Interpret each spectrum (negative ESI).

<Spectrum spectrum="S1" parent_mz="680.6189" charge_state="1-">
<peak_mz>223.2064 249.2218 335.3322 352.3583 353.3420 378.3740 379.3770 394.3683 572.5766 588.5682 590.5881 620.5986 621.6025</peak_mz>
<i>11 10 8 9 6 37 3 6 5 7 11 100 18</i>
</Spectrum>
Ion C42H82NO5-, likely [M+CH3COO]- of C40H79NO3; structure open. Retention 1095 s. CE 30.
Fragment ions: 223.2064 C15H27O-; 249.2218 C17H29O-; 335.3322 C23H43O-; 352.3583 C23H46NO-; 353.3420 C23H45O2-; 378.3740 C25H48NO-; 394.3683 C25H48NO2-; 572.5766 C39H74NO- (C3H8O4 lost); 590.5881 C39H76NO2- (C3H6O3 lost); 620.5986 C40H78NO3- (C2H4O2 lost)

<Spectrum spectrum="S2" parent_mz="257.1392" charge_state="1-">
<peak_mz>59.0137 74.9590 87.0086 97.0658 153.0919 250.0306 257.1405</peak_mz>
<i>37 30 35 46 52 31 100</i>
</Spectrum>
The ion is C13H21O5-. Retention 1100 s. CE 30.
Fragment ions: 59.0137 C2H3O2- (C11H18O3 lost); 87.0086 C3H3O3- (C10H18O2 lost); 97.0658 C6H9O- (C7H12O4 lost); 153.0919 C9H13O2- (C4H8O3 lost); 257.1405 precursor

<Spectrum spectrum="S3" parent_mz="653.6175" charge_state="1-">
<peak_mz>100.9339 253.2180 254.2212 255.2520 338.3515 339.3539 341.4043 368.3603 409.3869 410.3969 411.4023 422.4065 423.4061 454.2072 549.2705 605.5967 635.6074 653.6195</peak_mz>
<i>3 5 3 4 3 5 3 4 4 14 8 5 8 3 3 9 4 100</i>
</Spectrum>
No confident match or formula. Retention 1099 s. CE 30.

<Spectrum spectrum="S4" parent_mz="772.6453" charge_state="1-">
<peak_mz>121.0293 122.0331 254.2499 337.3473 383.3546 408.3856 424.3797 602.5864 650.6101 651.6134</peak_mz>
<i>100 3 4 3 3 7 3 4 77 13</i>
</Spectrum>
Unknown. Retention 1097 s. CE 30.

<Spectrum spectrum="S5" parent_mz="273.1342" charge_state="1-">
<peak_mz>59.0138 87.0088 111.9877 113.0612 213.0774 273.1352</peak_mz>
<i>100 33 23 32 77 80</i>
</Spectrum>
The ion is C13H21O6-. Retention 1100 s. CE 30.
Fragment ions: 59.0138 C2H3O2-; 87.0088 C3H3O3- (C10H18O3 lost); 113.0612 C6H9O2- (C7H12O4 lost); 213.0774 C10H13O5- (C3H8O lost); 273.1352 precursor

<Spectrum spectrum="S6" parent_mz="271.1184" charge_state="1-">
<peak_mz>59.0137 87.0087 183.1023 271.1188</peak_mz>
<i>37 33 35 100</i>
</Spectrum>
The ion is C13H19O6-. Retention 1097 s. CE 30.
Fragment ions: 59.0137 C2H3O2-; 87.0087 C3H3O3- (C10H16O3 lost); 183.1023 C10H15O3- (C3H4O3 lost); 271.1188 precursor

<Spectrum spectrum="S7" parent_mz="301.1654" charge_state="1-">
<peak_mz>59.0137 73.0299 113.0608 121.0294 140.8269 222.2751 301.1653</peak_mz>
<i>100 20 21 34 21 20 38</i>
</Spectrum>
The ion is C15H25O6-. Retention 1100 s. CE 30.
Fragment ions: 59.0137 C2H3O2-; 73.0299 C3H5O2-; 113.0608 C6H9O2- (C9H16O4 lost); 121.0294 C7H5O2- (C8H20O4 lost); 301.1653 precursor

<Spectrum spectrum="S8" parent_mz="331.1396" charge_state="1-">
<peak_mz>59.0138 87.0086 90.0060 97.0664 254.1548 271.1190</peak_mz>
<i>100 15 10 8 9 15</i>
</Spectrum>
The ion is C15H23O8-. Retention 1099 s. CE 30.
Fragment ions: 59.0138 C2H3O2-; 87.0086 C3H3O3-; 97.0664 C6H9O-; 271.1190 C13H19O6- (C2H4O2 lost)

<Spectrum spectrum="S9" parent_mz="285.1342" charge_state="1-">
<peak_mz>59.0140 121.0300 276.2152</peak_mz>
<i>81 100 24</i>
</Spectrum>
The ion is C14H21O6-. Retention 1096 s. CE 30.
Fragment ions: 59.0140 C2H3O2-; 121.0300 C7H5O2- (C7H16O4 lost)

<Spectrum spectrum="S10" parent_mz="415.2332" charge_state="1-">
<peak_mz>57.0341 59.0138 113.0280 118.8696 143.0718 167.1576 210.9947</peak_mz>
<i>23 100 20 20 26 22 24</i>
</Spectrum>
The ion is C21H35O8-. Retention 1100 s. CE 30.
Fragment ions: 57.0341 C3H5O-; 59.0138 C2H3O2-; 143.0718 C7H11O3-

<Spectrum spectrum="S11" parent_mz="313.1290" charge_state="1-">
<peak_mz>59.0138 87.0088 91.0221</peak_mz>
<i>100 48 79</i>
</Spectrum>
The ion is C15H21O7-. Another ion of the same compound would help confirm this. Retention 1101 s. CE 30.
Fragment ions: 59.0138 C2H3O2-; 87.0088 C3H3O3-

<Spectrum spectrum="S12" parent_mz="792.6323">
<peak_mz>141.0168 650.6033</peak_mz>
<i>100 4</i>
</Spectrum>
No confident match or formula. Retention 1096 s. CE 30.

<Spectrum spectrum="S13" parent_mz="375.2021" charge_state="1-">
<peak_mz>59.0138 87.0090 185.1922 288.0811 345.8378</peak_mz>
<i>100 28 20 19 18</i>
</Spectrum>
The ion is C18H31O8-. Retention 1100 s. CE 30.
Fragment ions: 59.0138 C2H3O2-; 87.0090 C3H3O3-

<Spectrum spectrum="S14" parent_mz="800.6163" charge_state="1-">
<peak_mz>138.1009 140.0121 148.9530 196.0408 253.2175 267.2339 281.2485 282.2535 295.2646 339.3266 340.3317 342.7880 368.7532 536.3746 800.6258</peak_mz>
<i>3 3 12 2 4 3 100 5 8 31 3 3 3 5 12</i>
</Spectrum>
Head-group and chain ions give phosphatidylethanolamine: PE 18:1_22:0, C45H88NO8P, [M-H]-. Retention 1095 s. CE 30.
Fragment ions: 281.2485 C18H33O2-; 295.2646 C19H35O2-; 339.3266 C22H43O2-; 800.6258 precursor

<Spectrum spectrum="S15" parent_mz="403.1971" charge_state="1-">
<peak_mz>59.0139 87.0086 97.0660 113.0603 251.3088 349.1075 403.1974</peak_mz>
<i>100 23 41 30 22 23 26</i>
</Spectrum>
The ion is C19H31O9-. Retention 1100 s. CE 30.
Fragment ions: 59.0139 C2H3O2-; 87.0086 C3H3O3-; 97.0660 C6H9O-; 113.0603 C6H9O2-; 403.1974 precursor

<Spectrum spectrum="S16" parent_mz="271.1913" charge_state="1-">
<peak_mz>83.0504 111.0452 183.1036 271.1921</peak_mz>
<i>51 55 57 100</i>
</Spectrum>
The ion is C15H27O4-. Retention 1096 s. CE 30.
Fragment ions: 83.0504 C5H7O- (C10H20O3 lost); 111.0452 C6H7O2- (C9H20O2 lost); 183.1036 C10H15O3- (C5H12O lost); 271.1921 precursor

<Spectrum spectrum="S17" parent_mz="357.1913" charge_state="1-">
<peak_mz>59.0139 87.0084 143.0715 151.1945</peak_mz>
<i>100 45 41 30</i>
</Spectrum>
The ion is C18H29O7-. Retention 1096 s. CE 30.
Fragment ions: 59.0139 C2H3O2-; 87.0084 C3H3O3-; 143.0715 C7H11O3-

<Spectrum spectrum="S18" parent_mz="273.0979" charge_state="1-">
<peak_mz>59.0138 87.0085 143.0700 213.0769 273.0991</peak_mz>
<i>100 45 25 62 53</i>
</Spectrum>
The ion is C12H17O7-. Retention 1097 s. CE 30.
Fragment ions: 59.0138 C2H3O2-; 87.0085 C3H3O3- (C9H14O4 lost); 213.0769 C10H13O5- (C2H4O2 lost); 273.0991 precursor

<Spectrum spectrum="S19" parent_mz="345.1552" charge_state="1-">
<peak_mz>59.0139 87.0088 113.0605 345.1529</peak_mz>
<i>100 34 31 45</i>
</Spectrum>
The ion is C16H25O8-. Retention 1097 s. CE 30.
Fragment ions: 59.0139 C2H3O2-; 87.0088 C3H3O3-; 113.0605 C6H9O2-; 345.1529 precursor

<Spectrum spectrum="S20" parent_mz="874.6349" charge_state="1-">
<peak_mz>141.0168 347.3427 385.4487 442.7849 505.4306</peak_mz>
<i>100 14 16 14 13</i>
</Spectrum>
Unassigned. Retention 1099 s. CE 30.

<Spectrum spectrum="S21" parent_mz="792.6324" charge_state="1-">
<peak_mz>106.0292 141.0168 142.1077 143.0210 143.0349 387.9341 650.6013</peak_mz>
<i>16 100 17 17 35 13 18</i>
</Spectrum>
Unassigned. Retention 1099 s. CE 30.

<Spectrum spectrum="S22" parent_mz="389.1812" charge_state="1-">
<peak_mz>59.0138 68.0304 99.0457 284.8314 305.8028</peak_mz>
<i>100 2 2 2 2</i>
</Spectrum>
The ion is C18H29O9-. Retention 1100 s. CE 30.
Fragment ions: 59.0138 C2H3O2-

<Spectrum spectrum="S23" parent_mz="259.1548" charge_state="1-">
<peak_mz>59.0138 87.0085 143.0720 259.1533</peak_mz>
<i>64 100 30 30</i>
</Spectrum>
The ion is C13H23O5-. Retention 1096 s. CE 30.
Fragment ions: 59.0138 C2H3O2-; 87.0085 C3H3O3- (C10H20O2 lost); 143.0720 C7H11O3- (C6H12O2 lost); 259.1533 precursor

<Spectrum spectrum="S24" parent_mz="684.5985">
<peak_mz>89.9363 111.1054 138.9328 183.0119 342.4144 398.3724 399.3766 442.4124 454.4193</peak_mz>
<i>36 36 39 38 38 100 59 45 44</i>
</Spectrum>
No confident match or formula. Retention 1101 s. CE 30.

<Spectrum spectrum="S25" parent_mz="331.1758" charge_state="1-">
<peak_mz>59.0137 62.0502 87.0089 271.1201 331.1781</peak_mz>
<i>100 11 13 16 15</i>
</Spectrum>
The ion is C16H27O7-. Retention 1101 s. CE 30.
Fragment ions: 59.0137 C2H3O2-; 87.0089 C3H3O3-; 331.1781 precursor

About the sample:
Species: Caenorhabditis elegans
MS platform: Thermo Orbitrap ID-X Tribrid
Medium: NGM plates with OP50, 51 mM NaCl
Material: whole worms (day 1 adults)
Method: negative mode lipidomics, C18
Time: day 1 adult
Genotype: osm-8(dr170) mutant
Sample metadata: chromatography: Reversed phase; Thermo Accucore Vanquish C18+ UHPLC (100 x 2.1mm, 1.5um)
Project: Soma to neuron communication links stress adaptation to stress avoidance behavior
